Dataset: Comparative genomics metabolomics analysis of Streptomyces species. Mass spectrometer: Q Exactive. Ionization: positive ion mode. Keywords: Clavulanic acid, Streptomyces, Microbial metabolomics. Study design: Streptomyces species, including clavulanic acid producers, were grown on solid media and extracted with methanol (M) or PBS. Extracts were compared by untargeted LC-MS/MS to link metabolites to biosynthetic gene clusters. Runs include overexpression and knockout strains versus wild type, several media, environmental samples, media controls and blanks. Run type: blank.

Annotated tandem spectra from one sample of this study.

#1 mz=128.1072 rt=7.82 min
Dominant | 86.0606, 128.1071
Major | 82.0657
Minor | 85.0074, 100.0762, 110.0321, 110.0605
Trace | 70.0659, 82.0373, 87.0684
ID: Fragment formulas: 86.0606 C4H8NO+, 82.0657 C5H8N+. Ion formula C7H14NO+; adduct and structure open.

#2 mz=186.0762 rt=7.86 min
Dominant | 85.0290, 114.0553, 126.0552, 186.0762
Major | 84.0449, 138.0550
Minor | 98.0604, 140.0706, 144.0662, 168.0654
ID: Fragments: 138.0550 C7H8NO2+, 126.0552 C6H8NO2+, 114.0553 C5H8NO2+, 85.0290 C4H5O2+. Ion formula C8H12NO4+; adduct and structure open.

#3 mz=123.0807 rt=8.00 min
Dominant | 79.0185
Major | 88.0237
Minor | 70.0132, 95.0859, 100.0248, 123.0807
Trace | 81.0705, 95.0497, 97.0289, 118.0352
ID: Assigned ions: 95.0859 C7H11+, 79.0185 C5H3O+. C8H11O+; most likely C8H10O as [M+H]+. No structure assigned.

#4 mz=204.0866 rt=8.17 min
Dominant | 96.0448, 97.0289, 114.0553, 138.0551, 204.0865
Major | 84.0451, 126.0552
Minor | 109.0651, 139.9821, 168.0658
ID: Peaks explained: 138.0551 C7H8NO2+, 114.0553 C5H8NO2+, 97.0289 C5H5O2+, 96.0448 C5H6NO+. Ion formula C8H14NO5+; adduct and structure open. Likely class: Organooxygen compounds.

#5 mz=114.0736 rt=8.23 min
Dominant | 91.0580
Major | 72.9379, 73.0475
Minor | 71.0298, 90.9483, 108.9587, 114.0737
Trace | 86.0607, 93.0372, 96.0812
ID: No confident match or formula.

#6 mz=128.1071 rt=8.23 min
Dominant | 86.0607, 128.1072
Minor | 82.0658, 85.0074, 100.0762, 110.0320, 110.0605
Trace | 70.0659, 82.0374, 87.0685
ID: Peaks explained: 86.0607 C4H8NO+, 82.0658 C5H8N+. Ion formula C7H14NO+; adduct and structure open.

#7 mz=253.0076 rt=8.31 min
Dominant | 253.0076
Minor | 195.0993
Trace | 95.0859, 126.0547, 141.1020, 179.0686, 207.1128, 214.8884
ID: Unknown.

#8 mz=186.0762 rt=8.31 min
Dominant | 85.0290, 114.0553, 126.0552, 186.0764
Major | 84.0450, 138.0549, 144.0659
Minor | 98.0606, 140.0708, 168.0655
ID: Peaks explained: 126.0552 C6H8NO2+, 114.0553 C5H8NO2+. Ion formula C8H12NO4+; adduct and structure open.

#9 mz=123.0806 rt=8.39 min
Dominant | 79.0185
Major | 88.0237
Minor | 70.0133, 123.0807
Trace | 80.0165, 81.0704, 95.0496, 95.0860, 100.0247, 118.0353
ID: C8H11O+; most likely C8H10O as [M+H]+. No structure assigned.

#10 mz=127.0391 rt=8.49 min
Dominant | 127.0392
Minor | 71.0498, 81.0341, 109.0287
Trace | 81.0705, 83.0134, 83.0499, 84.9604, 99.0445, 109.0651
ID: Peaks explained: 109.0287 C6H5O2+, 99.0445 C5H7O2+, 81.0341 C5H5O+, 71.0498 C4H7O+. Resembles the [M+H-H2O]+ spectrum of 3,4-dihydroxyphenylglycol (OCC(O)c1ccc(O)c(O)c1, m/z 153.0546); the precursor differs by -C2H2. That gives C6H7O3+. The scaffold is a hypothesis.

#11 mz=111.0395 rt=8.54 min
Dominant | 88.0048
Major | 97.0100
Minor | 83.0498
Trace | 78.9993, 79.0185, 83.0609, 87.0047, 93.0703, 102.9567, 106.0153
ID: Not annotated.

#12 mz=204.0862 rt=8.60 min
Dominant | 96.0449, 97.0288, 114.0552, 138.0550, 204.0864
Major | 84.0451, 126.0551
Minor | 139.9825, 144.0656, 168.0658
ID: Peaks explained: 138.0550 C7H8NO2+, 126.0551 C6H8NO2+, 114.0552 C5H8NO2+, 97.0288 C5H5O2+, 96.0449 C5H6NO+, 84.0451 C4H6NO+. Ion formula C8H14NO5+; adduct and structure open. Likely class: Organooxygen compounds.

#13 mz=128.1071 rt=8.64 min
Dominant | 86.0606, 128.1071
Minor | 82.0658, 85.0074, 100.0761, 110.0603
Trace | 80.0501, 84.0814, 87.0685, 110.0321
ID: Fragment formulas: 86.0606 C4H8NO+, 82.0658 C5H8N+. Ion formula C7H14NO+; adduct and structure open.

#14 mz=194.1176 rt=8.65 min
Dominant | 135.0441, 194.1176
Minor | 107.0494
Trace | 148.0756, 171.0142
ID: Assigned ions: 135.0441 C8H7O2+, 107.0494 C7H7O+. Ion formula C11H16NO2+; adduct and structure open.

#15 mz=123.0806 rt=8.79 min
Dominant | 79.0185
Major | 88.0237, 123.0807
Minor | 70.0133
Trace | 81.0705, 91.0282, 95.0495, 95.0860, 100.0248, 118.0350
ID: C8H11O+; most likely C8H10O as [M+H]+. No structure assigned.

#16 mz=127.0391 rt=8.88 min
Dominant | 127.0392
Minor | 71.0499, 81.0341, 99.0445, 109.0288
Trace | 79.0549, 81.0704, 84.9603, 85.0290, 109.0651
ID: Fragments: 109.0288 C6H5O2+, 81.0341 C5H5O+. Level 3: related to the [M+H-H2O]+ ion of 3,4-dihydroxyphenylglycol, OCC(O)c1ccc(O)c(O)c1, with -C2H2 (-26.0157 Da). That gives C6H7O3+. The link is tentative.

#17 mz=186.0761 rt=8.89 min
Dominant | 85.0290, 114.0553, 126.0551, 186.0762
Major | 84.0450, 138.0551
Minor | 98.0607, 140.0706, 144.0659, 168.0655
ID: Fragment formulas: 144.0659 C6H10NO3+, 138.0551 C7H8NO2+, 126.0551 C6H8NO2+, 114.0553 C5H8NO2+, 85.0290 C4H5O2+, 84.0450 C4H6NO+. Ion formula C8H12NO4+; adduct and structure open.

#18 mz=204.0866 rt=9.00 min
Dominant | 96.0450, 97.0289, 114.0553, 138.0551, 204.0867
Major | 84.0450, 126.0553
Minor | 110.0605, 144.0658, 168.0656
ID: Peaks explained: 114.0553 C5H8NO2+, 97.0289 C5H5O2+, 96.0450 C5H6NO+. Ion formula C8H14NO5+; adduct and structure open.

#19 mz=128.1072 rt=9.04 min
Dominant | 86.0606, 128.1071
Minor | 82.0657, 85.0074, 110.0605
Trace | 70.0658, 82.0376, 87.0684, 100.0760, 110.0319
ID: Main product ions: 100.0760 C5H10NO+, 86.0606 C4H8NO+, 82.0657 C5H8N+. Ion formula C7H14NO+; adduct and structure open.

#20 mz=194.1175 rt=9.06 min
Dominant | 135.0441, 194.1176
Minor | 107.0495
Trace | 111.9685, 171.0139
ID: Main product ions: 135.0441 C8H7O2+, 107.0495 C7H7O+. Ion formula C11H16NO2+; adduct and structure open.

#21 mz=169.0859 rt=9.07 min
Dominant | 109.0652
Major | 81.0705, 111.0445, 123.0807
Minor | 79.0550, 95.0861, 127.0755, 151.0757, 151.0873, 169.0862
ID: Peaks explained: 123.0807 C8H11O+, 109.0652 C7H9O+, 81.0705 C6H9+. C9H13O3+; most likely C9H12O3 as [M+H]+. No structure assigned.
Ranked candidates for C9H12O3 [M+H]+: 40% 3-methyl-2-(3-oxobutyl)-2H-furan-5-one, CC(=O)CCC1OC(=O)C=C1C | 10% 3,5-dimethyl-5-(2-oxopropyl)furan-2-one, CC(=O)CC1(C)C=C(C)C(=O)O1 | 5% CC(=O)CCC1=C(C)COC1=O (in silico) | 45% something else

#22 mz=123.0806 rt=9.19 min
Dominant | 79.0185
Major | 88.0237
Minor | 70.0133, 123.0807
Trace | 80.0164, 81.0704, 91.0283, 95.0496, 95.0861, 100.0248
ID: C8H11O+; most likely C8H10O as [M+H]+. No structure assigned.

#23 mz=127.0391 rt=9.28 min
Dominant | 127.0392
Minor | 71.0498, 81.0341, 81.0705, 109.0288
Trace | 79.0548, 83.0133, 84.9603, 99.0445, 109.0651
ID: Fragments: 109.0288 C6H5O2+, 99.0445 C5H7O2+, 81.0341 C5H5O+, 71.0498 C4H7O+. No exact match. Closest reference: 3,4-dihydroxyphenylglycol, OCC(O)c1ccc(O)c(O)c1 ([M+H-H2O]+ 153.0546), shifted by -26.0157 (-C2H2). That gives C6H7O3+. The formula is firmer than the structure.

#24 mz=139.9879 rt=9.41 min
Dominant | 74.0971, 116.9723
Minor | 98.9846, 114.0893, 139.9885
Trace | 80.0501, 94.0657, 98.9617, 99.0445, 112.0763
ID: Unknown.

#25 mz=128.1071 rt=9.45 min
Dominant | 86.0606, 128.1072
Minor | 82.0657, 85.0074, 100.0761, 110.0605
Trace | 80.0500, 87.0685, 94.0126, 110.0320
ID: Peaks explained: 100.0761 C5H10NO+, 86.0606 C4H8NO+, 82.0657 C5H8N+. Ion formula C7H14NO+; adduct and structure open.

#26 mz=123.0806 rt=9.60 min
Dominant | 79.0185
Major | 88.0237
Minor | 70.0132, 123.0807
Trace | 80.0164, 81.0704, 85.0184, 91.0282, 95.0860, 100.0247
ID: C8H11O+; most likely C8H10O as [M+H]+. No structure assigned.

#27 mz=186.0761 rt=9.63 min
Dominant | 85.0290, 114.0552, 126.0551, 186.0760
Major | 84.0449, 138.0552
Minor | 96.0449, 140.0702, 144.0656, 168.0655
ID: Main product ions: 126.0551 C6H8NO2+, 114.0552 C5H8NO2+. Ion formula C8H12NO4+; adduct and structure open.

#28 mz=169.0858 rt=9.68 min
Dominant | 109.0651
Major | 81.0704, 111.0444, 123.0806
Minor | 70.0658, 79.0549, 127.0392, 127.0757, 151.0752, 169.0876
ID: Fragment formulas: 123.0806 C8H11O+, 111.0444 C6H7O2+, 109.0651 C7H9O+, 81.0704 C6H9+. Formula C9H12O3 ([M+H]+), rings plus double bonds: 4. No structure assigned.

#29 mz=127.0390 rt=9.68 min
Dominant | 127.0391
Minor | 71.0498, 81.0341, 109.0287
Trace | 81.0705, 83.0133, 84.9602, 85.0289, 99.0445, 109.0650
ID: Main product ions: 109.0287 C6H5O2+, 81.0341 C5H5O+, 71.0498 C4H7O+. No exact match. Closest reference: 3,4-dihydroxyphenylglycol, OCC(O)c1ccc(O)c(O)c1 ([M+H-H2O]+ 153.0546), shifted by -26.0157 (-C2H2). Ion formula C6H7O3+. Treat the relationship as a lead only.

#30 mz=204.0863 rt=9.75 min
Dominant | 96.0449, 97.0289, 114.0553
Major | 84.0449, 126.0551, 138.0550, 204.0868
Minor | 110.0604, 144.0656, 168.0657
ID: Peaks explained: 114.0553 C5H8NO2+, 96.0449 C5H6NO+. Ion formula C8H14NO5+; adduct and structure open.

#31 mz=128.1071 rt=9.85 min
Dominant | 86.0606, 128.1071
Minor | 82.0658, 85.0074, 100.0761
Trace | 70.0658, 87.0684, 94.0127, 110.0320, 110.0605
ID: Ion formula C7H14NO+; adduct and structure open.

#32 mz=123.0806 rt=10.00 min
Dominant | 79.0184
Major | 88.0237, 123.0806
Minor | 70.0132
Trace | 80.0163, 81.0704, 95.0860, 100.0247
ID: C8H11O+; most likely C8H10O as [M+H]+. No structure assigned.

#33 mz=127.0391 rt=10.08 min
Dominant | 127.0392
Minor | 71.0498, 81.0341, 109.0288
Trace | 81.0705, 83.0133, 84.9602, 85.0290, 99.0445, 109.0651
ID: Fragments: 109.0288 C6H5O2+, 81.0341 C5H5O+, 71.0498 C4H7O+. Level 3: related to the [M+H-H2O]+ ion of 3,4-dihydroxyphenylglycol, OCC(O)c1ccc(O)c(O)c1, with -C2H2 (-26.0157 Da). That gives C6H7O3+. The link is tentative.

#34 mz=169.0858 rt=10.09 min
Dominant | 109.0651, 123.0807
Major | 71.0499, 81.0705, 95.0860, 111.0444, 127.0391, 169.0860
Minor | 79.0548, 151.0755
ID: Fragments: 123.0807 C8H11O+, 111.0444 C6H7O2+, 109.0651 C7H9O+, 81.0705 C6H9+. Level 4: C9H12O3 | [M+H]+.

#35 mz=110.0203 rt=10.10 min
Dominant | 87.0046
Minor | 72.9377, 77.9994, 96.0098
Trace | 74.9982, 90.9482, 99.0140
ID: No confident match or formula.

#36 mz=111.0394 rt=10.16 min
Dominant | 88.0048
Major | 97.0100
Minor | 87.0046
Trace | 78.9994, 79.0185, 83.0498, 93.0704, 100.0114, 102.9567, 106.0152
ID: Unknown.

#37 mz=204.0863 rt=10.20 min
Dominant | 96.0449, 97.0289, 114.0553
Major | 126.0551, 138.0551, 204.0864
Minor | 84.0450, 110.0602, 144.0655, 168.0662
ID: Peaks explained: 114.0553 C5H8NO2+, 97.0289 C5H5O2+, 96.0449 C5H6NO+. Ion formula C8H14NO5+; adduct and structure open.

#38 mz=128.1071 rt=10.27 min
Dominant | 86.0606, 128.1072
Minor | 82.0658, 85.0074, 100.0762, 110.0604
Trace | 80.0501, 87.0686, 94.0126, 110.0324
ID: Fragment formulas: 86.0606 C4H8NO+, 82.0658 C5H8N+. Ion formula C7H14NO+; adduct and structure open.
